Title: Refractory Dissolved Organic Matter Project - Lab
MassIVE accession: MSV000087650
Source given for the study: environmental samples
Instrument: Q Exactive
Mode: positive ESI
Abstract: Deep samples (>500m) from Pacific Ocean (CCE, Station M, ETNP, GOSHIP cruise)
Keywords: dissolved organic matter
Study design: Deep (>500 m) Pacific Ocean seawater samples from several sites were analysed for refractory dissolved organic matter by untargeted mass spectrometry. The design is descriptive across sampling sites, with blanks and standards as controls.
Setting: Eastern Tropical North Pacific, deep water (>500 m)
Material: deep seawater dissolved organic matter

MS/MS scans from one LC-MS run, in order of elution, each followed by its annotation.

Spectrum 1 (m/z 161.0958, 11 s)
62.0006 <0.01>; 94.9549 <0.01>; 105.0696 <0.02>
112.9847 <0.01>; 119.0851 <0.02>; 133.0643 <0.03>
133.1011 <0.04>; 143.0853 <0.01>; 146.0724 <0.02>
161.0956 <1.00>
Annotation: Composition C11H13O+; not identified further. (p = 1.00).
Assigned peaks: 105.0696: C8H9+ (loss of C3H4O) | 119.0851: C9H11+ (loss of C2H2O) | 133.0643: C9H9O+ (loss of C2H4) | 133.1011: C10H13+ (loss of CO) | 143.0853: C11H11+ (loss of H2O) | 146.0724: C10H10O+• | 161.0956: C11H13O+ precursor

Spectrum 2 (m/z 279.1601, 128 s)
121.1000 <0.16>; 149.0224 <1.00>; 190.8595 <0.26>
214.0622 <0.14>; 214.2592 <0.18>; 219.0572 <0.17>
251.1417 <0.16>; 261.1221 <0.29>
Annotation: No confident match or formula.

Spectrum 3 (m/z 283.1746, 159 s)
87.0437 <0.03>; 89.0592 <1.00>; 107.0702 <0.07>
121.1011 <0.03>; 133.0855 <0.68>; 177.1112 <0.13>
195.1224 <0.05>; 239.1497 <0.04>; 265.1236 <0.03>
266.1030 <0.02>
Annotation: Hexaethylene glycol, C12H26O7, [M+H]+, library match (level 2). SMILES OCCOCCOCCOCCOCCOCCO No standard was run, so an isomer is possible.
Assigned peaks: 87.0437: C4H7O2+ (loss of C8H20O5) | 89.0592: C4H9O2+ (piece *CCOCCO) | 133.0855: C6H13O3+ (piece *CCOCCOCCO) | 177.1112: C8H17O4+ (piece *CCOCCOCCOCCO) | 195.1224: C8H19O5+ (piece *OCCOCCOCCOCCO)

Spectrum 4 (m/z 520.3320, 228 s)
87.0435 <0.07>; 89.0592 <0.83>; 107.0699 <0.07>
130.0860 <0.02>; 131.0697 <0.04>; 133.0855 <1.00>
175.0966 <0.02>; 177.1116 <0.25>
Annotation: [M+NH4]+, C22H46O12, OCCOCCOCCOCCOCCOCCOCCOCCOCCOCCOCCO, undecaethylene glycol [level 2] A positional isomer or stereoisomer could give the same spectrum.
Assigned peaks: 87.0435: C4H7O2+ | 89.0592: C4H9O2+ (piece *CCOCCO) | 131.0697: C6H11O3+ | 133.0855: C6H13O3+ (piece *CCOCCOCCO) | 175.0966: C8H15O4+ | 177.1116: C8H17O4+ (piece *CCOCCOCCOCCO)

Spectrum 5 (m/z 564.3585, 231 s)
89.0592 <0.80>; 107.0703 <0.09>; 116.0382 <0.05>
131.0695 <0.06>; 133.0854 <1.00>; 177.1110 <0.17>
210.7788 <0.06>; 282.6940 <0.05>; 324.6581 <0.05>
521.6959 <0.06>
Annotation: Best structure, with high confidence: dodecaethylene glycol, OCCOCCOCCOCCOCCOCCOCCOCCOCCOCCOCCOCCO (C24H50O13, [M+NH4]+). (p = 0.93).
Candidates for C24H50O13 [M+NH4]+, with the chance of each: dodecaethylene glycol, OCCOCCOCCOCCOCCOCCOCCOCCOCCOCCOCCOCCO 93% | something else 7%
Assigned peaks: 89.0592: C4H9O2+ (piece *CCOCCO) | 107.0703: C4H11O3+ (piece *OCCOCCO) | 131.0695: C6H11O3+ | 133.0854: C6H13O3+ (piece *CCOCCOCCO) | 177.1110: C8H17O4+ (piece *CCOCCOCCOCCO)

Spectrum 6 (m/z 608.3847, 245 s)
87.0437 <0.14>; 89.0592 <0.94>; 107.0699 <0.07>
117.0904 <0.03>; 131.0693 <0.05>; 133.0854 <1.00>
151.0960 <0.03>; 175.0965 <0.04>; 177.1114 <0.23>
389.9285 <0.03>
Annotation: Best structure, with high confidence: HO-PEG13-OH, OCCOCCOCCOCCOCCOCCOCCOCCOCCOCCOCCOCCOCCO (C26H54O14, [M+NH4]+). (p = 0.96).
Candidates for C26H54O14 [M+NH4]+, with the chance of each: HO-PEG13-OH, OCCOCCOCCOCCOCCOCCOCCOCCOCCOCCOCCOCCOCCO 96% | something else 4%
Assigned peaks: 87.0437: C4H7O2+ | 89.0592: C4H9O2+ (piece *CCOCCO) | 107.0699: C4H11O3+ (piece *OCCOCCO) | 131.0693: C6H11O3+ | 133.0854: C6H13O3+ (piece *CCOCCOCCO) | 177.1114: C8H17O4+ (piece *CCOCCOCCOCCO)

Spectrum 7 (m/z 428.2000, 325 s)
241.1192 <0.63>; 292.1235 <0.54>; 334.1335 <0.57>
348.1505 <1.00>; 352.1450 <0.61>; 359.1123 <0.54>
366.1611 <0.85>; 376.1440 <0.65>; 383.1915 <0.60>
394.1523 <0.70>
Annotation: Not annotated.

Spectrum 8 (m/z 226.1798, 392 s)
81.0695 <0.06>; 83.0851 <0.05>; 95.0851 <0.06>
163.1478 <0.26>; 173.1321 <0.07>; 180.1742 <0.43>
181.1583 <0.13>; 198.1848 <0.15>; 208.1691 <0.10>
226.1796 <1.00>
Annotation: Composition C13H24NO2+; not identified further. (p = 1.00).
Assigned peaks: 81.0695: C6H9+ (loss of C7H15NO2) | 83.0851: C6H11+ (loss of C7H13NO2) | 95.0851: C7H11+ (loss of C6H13NO2) | 163.1478: C12H19+ (loss of CH5NO2) | 173.1321: C13H17+ (loss of 2 H2O + NH3) | 180.1742: C12H22N+ (loss of CH2O2) | 181.1583: C12H21O+ (loss of CH3NO) | 198.1848: C12H24NO+ (loss of CO) | 208.1691: C13H22NO+ (loss of H2O) | 226.1796: C13H24NO2+ precursor

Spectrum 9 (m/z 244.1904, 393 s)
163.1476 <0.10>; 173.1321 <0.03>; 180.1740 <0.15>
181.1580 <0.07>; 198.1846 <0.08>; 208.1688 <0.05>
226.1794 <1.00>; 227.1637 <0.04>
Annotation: Ion C13H26NO3+, likely [M+H]+ of C13H25NO3; structure open. Class: Fatty Acyls. (p = 0.97).
Candidates for C13H25NO3 [M+H]+, with the chance of each: 13-amino-13-oxotridecanoic acid, NC(=O)CCCCCCCCCCCC(=O)O (in silico) 21% | something else 79%
Assigned peaks: 163.1476: C12H19+ (loss of CH7NO3) | 180.1740: C12H22N+ (loss of CH2O2 + H2O) | 181.1580: C12H21O+ (loss of CH5NO2) | 198.1846: C12H24NO+ (loss of CH2O2) | 208.1688: C13H22NO+ (loss of 2 H2O) | 226.1794: C13H24NO2+ (loss of H2O)

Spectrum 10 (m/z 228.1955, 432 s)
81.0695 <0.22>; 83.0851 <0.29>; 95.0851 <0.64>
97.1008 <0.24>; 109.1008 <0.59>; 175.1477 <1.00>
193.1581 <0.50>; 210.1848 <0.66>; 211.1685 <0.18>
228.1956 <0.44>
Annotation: Composition C13H26NO2+; not identified further. (p = 1.00).
Assigned peaks: 81.0695: C6H9+ (loss of C7H17NO2) | 83.0851: C6H11+ (loss of C7H15NO2) | 95.0851: C7H11+ (loss of C6H15NO2) | 97.1008: C7H13+ (loss of C6H13NO2) | 109.1008: C8H13+ (loss of C5H13NO2) | 175.1477: C13H19+ (loss of 2 H2O + NH3) | 193.1581: C13H21O+ (loss of H2O + NH3) | 210.1848: C13H24NO+ (loss of H2O) | 211.1685: C13H23O2+ (loss of NH3) | 228.1956: C13H26NO2+ precursor

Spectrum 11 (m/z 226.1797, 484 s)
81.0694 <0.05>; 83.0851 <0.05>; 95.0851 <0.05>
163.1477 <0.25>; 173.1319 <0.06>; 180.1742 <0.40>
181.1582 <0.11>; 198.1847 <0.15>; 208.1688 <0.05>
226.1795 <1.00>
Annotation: Composition C13H24NO2+; not identified further. (p = 1.00).
Assigned peaks: 81.0694: C6H9+ (loss of C7H15NO2) | 83.0851: C6H11+ (loss of C7H13NO2) | 95.0851: C7H11+ (loss of C6H13NO2) | 163.1477: C12H19+ (loss of CH5NO2) | 173.1319: C13H17+ (loss of 2 H2O + NH3) | 180.1742: C12H22N+ (loss of CH2O2) | 181.1582: C12H21O+ (loss of CH3NO) | 198.1847: C12H24NO+ (loss of CO) | 208.1688: C13H22NO+ (loss of H2O) | 226.1795: C13H24NO2+ precursor

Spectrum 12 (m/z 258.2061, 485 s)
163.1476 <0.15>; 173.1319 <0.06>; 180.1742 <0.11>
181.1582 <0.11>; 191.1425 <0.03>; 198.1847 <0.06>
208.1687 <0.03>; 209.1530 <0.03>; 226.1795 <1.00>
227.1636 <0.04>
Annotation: Ion C14H28NO3+, likely [M+H]+ of C14H27NO3; structure open. (p = 0.97).
Candidates for C14H27NO3 [M+H]+, with the chance of each: COC(=O)CCCCCCCCCCCC(N)=O (in silico) 9% | 14-amino-14-oxotetradecanoic acid, NC(=O)CCCCCCCCCCCCC(=O)O (in silico) 3% | something else 88%
Assigned peaks: 163.1476: C12H19+ (loss of C2H9NO3) | 173.1319: C13H17+ (loss of CH11NO3) | 180.1742: C12H22N+ (loss of C2H6O3) | 181.1582: C12H21O+ (loss of C2H7NO2) | 198.1847: C12H24NO+ (loss of C2H4O2) | 226.1795: C13H24NO2+ (loss of CH4O)

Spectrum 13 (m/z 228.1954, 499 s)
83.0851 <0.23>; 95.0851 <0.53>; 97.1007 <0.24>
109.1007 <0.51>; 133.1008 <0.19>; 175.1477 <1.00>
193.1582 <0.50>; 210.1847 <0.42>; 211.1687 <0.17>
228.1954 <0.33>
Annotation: Composition C13H26NO2+; not identified further. (p = 1.00).
Assigned peaks: 83.0851: C6H11+ (loss of C7H15NO2) | 95.0851: C7H11+ (loss of C6H15NO2) | 97.1007: C7H13+ (loss of C6H13NO2) | 109.1007: C8H13+ (loss of C5H13NO2) | 133.1008: C10H13+ (loss of C3H13NO2) | 175.1477: C13H19+ (loss of 2 H2O + NH3) | 193.1582: C13H21O+ (loss of H2O + NH3) | 210.1847: C13H24NO+ (loss of H2O) | 211.1687: C13H23O2+ (loss of NH3) | 228.1954: C13H26NO2+ precursor

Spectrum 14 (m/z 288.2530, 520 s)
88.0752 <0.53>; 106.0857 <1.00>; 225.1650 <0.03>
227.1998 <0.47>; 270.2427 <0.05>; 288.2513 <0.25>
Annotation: [M+H]+, C16H33NO3, CCCCCCCCCCCC(=O)N(CCO)CCO, Lauryl diethanolamide [level 2] Chain, branch and double-bond positions are not determined.
Assigned peaks: 88.0752: C4H10NO+ | 106.0857: C4H12NO2+ (loss of C12H22O) | 227.1998: C14H27O2+ (loss of C2H7NO) | 270.2427: C16H32NO2+ (loss of H2O) | 288.2513: C16H34NO3+ precursor

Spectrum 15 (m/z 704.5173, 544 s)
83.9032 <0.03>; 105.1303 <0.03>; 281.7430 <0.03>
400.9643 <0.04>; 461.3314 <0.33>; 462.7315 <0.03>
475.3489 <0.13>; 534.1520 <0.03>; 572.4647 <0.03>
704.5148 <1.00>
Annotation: No confident match or formula.

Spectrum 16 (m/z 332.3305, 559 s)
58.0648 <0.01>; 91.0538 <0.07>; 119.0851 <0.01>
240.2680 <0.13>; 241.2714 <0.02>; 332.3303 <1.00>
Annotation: [M]+ of C23H42N: Benzyl-dimethyl-tetradecylammonium, CCCCCCCCCCCCCC[N+](C)(C)Cc1ccccc1, or an isomer much like it. (p = 0.97).
Candidates for C23H42N [M]+, with the chance of each: Benzyl-dimethyl-tetradecylammonium, CCCCCCCCCCCCCC[N+](C)(C)Cc1ccccc1 97% | something else 3%
Assigned peaks: 58.0648: C3H8N+ | 91.0538: C7H7+ | 119.0851: C9H11+ | 240.2680: C16H34N+ (loss of C7H8) | 332.3303: C23H42N+ precursor

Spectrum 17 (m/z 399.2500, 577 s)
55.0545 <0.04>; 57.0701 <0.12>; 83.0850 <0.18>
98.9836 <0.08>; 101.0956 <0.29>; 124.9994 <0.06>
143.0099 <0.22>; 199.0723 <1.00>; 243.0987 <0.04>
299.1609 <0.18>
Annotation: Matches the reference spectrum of Tri(butoxyethyl)phosphate. Formula C18H39O7P, ion [M+H]+, structure C(C)CCOCCOP(=O)(OCCOCCCC)OCCOCCCC.
Assigned peaks: 57.0701: C4H9+ | 83.0850: C6H11+ | 98.9836: H4O4P+ | 101.0956: C6H13O+ | 124.9994: C2H6O4P+ | 143.0099: C2H8O5P+ | 199.0723: C6H16O5P+ | 243.0987: C8H20O6P+ (loss of C10H20O) | 299.1609: C12H28O6P+ (loss of C6H12O)

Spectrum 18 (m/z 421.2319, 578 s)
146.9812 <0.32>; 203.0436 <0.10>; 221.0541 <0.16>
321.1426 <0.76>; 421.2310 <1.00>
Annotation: Ion C18H39NaO7P+, likely [M+Na]+ of C18H39O7P; structure open. Class: Organic phosphoric acids and derivatives. (p = 1.00).
Candidates for C18H39O7P [M+Na]+, with the chance of each: Tri(butoxyethyl)phosphate, CCCCOCCOP(=O)(OCCOCCCC)OCCOCCCC 17% | something else 83%
Assigned peaks: 146.9812: C2H5NaO4P+ | 203.0436: C6H13NaO4P+ | 221.0541: C6H15NaO5P+ | 321.1426: C12H27NaO6P+ (loss of C6H12O) | 421.2310: C18H39NaO7P+ precursor

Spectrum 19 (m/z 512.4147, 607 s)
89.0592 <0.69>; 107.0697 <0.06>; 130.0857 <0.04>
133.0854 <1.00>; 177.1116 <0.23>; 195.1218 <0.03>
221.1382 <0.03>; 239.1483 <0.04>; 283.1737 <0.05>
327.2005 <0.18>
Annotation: Ion C26H58NO8+, likely [M+NH4]+ of C26H54O8; structure open. (p = 0.95).
Candidates for C26H54O8 [M+NH4]+, with the chance of each: Dodecylheptaglycol, CCCCCCCCCCCCOCCOCCOCCOCCOCCOCCOCCO 30% | CCCCCCCCCCC(C)OCCOCCOCCOCCOCCOCCOCCO (in silico) 5% | something else 65%
Assigned peaks: 89.0592: C4H9O2+ | 107.0697: C4H11O3+ | 133.0854: C6H13O3+ | 177.1116: C8H17O4+ | 239.1483: C10H23O6+ | 283.1737: C12H27O7+ | 327.2005: C14H31O8+ (loss of C12H27N)

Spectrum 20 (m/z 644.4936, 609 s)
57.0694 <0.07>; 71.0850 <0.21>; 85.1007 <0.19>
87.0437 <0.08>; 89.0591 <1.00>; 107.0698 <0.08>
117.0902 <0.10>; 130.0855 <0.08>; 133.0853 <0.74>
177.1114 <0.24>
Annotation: Ion C32H70NO11+, likely [M+NH4]+ of C32H66O11; structure open. Class: Organooxygen compounds. (p = 0.97).
Candidates for C32H66O11 [M+NH4]+, with the chance of each: CCCCCCCCCCCCOCCOCCOCCOCCOCCOCCOCCOCCOCCOCCO 53% | something else 47%
Assigned peaks: 57.0694: C4H9+ | 71.0850: C5H11+ | 85.1007: C6H13+ | 87.0437: C4H7O2+ | 89.0591: C4H9O2+ | 107.0698: C4H11O3+ | 117.0902: C6H13O2+ | 133.0853: C6H13O3+ | 177.1114: C8H17O4+

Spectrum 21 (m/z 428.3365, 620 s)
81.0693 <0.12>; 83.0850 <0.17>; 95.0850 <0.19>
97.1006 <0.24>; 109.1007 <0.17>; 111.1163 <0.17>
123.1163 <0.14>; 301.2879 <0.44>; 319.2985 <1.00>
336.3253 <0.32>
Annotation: Composition C24H46NO5+; not identified further. (p = 0.96).
Assigned peaks: 81.0693: C6H9+ | 83.0850: C6H11+ | 95.0850: C7H11+ | 97.1006: C7H13+ | 109.1007: C8H13+ | 111.1163: C8H15+ | 123.1163: C9H15+ | 301.2879: C22H37+ (loss of C2H9NO5) | 319.2985: C22H39O+ (loss of C2H7NO4) | 336.3253: C22H42NO+ (loss of C2H4O4)

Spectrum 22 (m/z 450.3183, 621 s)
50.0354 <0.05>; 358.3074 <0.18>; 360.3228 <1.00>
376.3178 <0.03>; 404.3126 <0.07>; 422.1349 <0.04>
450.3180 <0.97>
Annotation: Composition C24H45NNaO5+; not identified further. Another ion of the same compound would help confirm this. (p = 0.94).
Assigned peaks: 358.3074: C22H41NNaO+ (loss of C2H4O4) | 360.3228: C22H43NNaO+ (loss of C2H2O4) | 404.3126: C23H43NNaO3+ (loss of CH2O2) | 450.3180: C24H45NNaO5+ precursor

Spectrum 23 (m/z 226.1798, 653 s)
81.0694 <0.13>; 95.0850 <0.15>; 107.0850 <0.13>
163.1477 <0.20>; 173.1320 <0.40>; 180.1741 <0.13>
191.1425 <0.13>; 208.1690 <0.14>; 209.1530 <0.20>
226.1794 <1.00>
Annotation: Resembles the [M+H-H2O]+ spectrum of Brassylic acid (O=C(O)CCCCCCCCCCCC(=O)O, m/z 227.1642); the precursor differs by +HN -O. Ion formula C13H24NO2+. The link is tentative.
Assigned peaks: 81.0694: C6H9+ (loss of C7H15NO2) | 95.0850: C7H11+ (loss of C6H13NO2) | 107.0850: C8H11+ (loss of C5H13NO2) | 163.1477: C12H19+ (loss of CH5NO2) | 173.1320: C13H17+ (loss of 2 H2O + NH3) | 180.1741: C12H22N+ (loss of CH2O2) | 191.1425: C13H19O+ (loss of H2O + NH3) | 208.1690: C13H22NO+ (loss of H2O) | 209.1530: C13H21O2+ (loss of NH3) | 226.1794: C13H24NO2+ precursor

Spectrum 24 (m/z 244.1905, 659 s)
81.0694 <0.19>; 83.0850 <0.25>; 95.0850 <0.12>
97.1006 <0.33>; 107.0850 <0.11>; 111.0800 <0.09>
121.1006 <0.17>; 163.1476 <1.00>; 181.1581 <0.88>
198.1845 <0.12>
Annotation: Composition C13H26NO3+; not identified further. (p = 1.00).
Assigned peaks: 81.0694: C6H9+ (loss of C7H17NO3) | 83.0850: C6H11+ (loss of C7H15NO3) | 95.0850: C7H11+ (loss of C6H15NO3) | 97.1006: C7H13+ (loss of C6H13NO3) | 107.0850: C8H11+ (loss of C5H15NO3) | 111.0800: C7H11O+ (loss of C6H15NO2) | 121.1006: C9H13+ (loss of C4H13NO3) | 163.1476: C12H19+ (loss of CH7NO3) | 181.1581: C12H21O+ (loss of CH5NO2) | 198.1845: C12H24NO+ (loss of CH2O2)

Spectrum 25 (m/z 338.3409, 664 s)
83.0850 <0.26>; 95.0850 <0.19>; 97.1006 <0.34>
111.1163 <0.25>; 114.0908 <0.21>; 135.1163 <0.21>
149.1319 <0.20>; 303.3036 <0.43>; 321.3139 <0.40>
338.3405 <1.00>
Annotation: Composition C22H44NO+; not identified further. (p = 1.00).
Assigned peaks: 83.0850: C6H11+ | 95.0850: C7H11+ | 97.1006: C7H13+ | 111.1163: C8H15+ | 114.0908: C6H12NO+ | 135.1163: C10H15+ | 149.1319: C11H17+ (loss of C11H27NO) | 303.3036: C22H39+ (loss of H2O + NH3) | 321.3139: C22H41O+ (loss of NH3) | 338.3405: C22H44NO+ precursor

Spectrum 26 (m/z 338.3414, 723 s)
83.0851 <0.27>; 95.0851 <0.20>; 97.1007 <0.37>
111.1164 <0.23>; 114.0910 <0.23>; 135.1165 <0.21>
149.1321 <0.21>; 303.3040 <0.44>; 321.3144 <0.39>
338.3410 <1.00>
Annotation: Ion C22H44NO+, likely [M+H]+ of C22H43NO; structure open. Class: Fatty Acyls. (p = 0.99).
Assigned peaks: 83.0851: C6H11+ | 95.0851: C7H11+ | 97.1007: C7H13+ | 111.1164: C8H15+ | 114.0910: C6H12NO+ | 135.1165: C10H15+ | 149.1321: C11H17+ (loss of C11H27NO) | 303.3040: C22H39+ (loss of H2O + NH3) | 321.3144: C22H41O+ (loss of NH3) | 338.3410: C22H44NO+ precursor

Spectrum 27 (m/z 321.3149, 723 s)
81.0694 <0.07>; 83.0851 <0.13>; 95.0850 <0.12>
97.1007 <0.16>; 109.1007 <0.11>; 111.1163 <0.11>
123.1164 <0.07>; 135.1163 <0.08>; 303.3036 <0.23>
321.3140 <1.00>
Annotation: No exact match. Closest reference: FA 18:1 ([M+H-H2O]+ 265.2526), shifted by +56.0626 (+C4H8). That gives C22H41O+. Reads as C4H8 more (longer chain). Co-elutes with 26, which gives this ion as a fragment: possibly formed in the source.
Assigned peaks: 81.0694: C6H9+ | 83.0851: C6H11+ | 95.0850: C7H11+ | 97.1007: C7H13+ | 109.1007: C8H13+ | 111.1163: C8H15+ | 123.1164: C9H15+ (loss of C13H26O) | 135.1163: C10H15+ (loss of C12H26O) | 303.3036: C22H39+ (loss of H2O) | 321.3140: C22H41O+ precursor
